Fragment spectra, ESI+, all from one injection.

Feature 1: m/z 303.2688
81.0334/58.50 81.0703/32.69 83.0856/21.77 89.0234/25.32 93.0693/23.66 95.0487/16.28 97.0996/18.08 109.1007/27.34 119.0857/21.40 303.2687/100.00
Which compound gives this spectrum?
Ion formula C21H35O+; adduct and structure open. Observed at 435 s.
Annotated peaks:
- 303.2687: C21H35O+ (precursor)
- 119.0857: C9H11+
- 109.1007: C8H13+
- 95.0487: C6H7O+
- 93.0693: C7H9+
- 83.0856: C6H11+
- 81.0703: C6H9+
- 81.0334: C5H5O+

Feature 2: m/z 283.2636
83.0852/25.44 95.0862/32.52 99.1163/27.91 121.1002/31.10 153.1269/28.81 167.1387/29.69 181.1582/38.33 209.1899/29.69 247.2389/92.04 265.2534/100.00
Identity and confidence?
Ion formula C18H35O2+; adduct and structure open. Observed at 457 s.
Annotated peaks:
- 265.2534: C18H33O+
- 209.1899: C14H25O+
- 181.1582: C12H21O+
- 153.1269: C10H17O+
- 121.1002: C9H13+
- 99.1163: C7H15+
- 95.0862: C7H11+
- 83.0852: C6H11+

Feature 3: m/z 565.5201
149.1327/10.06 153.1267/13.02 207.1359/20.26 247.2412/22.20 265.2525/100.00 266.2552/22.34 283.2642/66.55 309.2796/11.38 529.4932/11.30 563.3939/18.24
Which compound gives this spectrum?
Ion formula C36H69O4+; adduct and structure open. Observed at 457 s.
Annotated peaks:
- 309.2796: C20H37O2+
- 265.2525: C18H33O+
- 247.2412: C18H31+
- 153.1267: C10H17O+
- 149.1327: C11H17+

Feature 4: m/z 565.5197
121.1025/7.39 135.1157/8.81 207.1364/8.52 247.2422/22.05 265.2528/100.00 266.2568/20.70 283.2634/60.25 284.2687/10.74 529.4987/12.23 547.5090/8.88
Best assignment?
Ion formula C36H69O4+; adduct and structure open. Observed at 458 s.
Annotated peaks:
- 547.5090: C36H67O3+
- 529.4987: C36H65O2+
- 283.2634: C18H35O2+
- 265.2528: C18H33O+
- 247.2422: C18H31+

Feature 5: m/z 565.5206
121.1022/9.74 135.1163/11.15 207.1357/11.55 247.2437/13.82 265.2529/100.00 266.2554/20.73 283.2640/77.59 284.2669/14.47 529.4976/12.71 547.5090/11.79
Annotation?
Ion formula C36H69O4+; adduct and structure open. Class: Fatty Acyls. Observed at 459 s.
Annotated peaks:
- 547.5090: C36H67O3+
- 529.4976: C36H65O2+
- 283.2640: C18H35O2+
- 265.2529: C18H33O+
- 135.1163: C10H15+

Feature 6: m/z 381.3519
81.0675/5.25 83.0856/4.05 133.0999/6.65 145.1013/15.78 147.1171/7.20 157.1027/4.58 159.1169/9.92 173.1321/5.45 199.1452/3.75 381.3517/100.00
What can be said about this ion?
Ion formula C28H45+; adduct and structure open. Observed at 485 s.
Annotated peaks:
- 381.3517: C28H45+ (precursor)
- 173.1321: C13H17+
- 159.1169: C12H15+
- 147.1171: C11H15+
- 145.1013: C11H13+
- 83.0856: C6H11+

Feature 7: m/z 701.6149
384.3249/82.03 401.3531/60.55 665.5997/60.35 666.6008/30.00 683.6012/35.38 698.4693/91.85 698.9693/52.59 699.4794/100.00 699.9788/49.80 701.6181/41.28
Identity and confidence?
No confident match or formula. Observed at 487 s.

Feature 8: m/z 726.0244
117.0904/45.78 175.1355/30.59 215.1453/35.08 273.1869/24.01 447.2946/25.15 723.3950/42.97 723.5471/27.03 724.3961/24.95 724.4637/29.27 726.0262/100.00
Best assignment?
Unassigned. Observed at 491 s.

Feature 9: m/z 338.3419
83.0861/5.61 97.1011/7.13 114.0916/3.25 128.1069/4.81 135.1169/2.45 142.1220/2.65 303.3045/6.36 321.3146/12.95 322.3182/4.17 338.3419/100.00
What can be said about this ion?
C22H44NO+; most likely C22H43NO as [M+H]+. No structure assigned. Class: Fatty Acyls. Observed at 498 s.
Annotated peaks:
- 338.3419: C22H44NO+ (precursor)
- 321.3146: C22H41O+
- 303.3045: C22H39+
- 142.1220: C8H16NO+
- 135.1169: C10H15+
- 128.1069: C7H14NO+
- 114.0916: C6H12NO+
- 97.1011: C7H13+
- 83.0861: C6H11+

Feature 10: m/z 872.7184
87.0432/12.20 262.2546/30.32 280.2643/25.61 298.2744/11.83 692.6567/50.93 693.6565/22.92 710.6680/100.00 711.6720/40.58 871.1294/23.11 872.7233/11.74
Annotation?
C50H98NO10+; most likely C50H97NO10 as [M+H]+. No structure assigned. Class: Sphingolipids. Observed at 556 s.
Annotated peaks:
- 872.7233: C50H98NO10+ (precursor)
- 710.6680: C44H88NO5+
- 693.6565: C48H85O2+
- 692.6567: C44H86NO4+
- 298.2744: C18H36NO2+
- 280.2643: C18H34NO+
- 87.0432: C4H7O2+

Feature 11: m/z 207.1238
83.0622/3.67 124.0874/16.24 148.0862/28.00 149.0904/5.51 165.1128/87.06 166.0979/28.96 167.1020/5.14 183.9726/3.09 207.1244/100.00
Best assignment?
Ion formula C10H15N4O+; adduct and structure open. Observed at 575 s.
Annotated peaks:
- 207.1244: C10H15N4O+ (precursor)
- 166.0979: C8H12N3O+
- 165.1128: C8H13N4+
- 148.0862: C8H10N3+
- 124.0874: C6H10N3+

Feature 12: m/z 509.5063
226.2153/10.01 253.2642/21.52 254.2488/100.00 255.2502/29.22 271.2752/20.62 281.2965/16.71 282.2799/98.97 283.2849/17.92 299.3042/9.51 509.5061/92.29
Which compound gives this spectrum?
C32H65N2O2+; most likely C32H64N2O2 as [M+H]+. No structure assigned. Class: Fatty Acyls. Observed at 580 s.
Annotated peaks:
- 509.5061: C32H65N2O2+ (precursor)
- 282.2799: C18H36NO+
- 271.2752: C16H35N2O+
- 254.2488: C16H32NO+
- 253.2642: C16H33N2+
Ranked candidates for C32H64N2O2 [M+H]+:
- N-[2-(tetradecanoylamino)ethyl]hexadecanamide, CCCCCCCCCCCCCCCC(=O)NCCNC(=O)CCCCCCCCCCCCC: 0.50
- other: 0.50

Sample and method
Organism: Homo sapiens
Instrument: maXis
Material: feces
Study: Danone fermentation study
Repository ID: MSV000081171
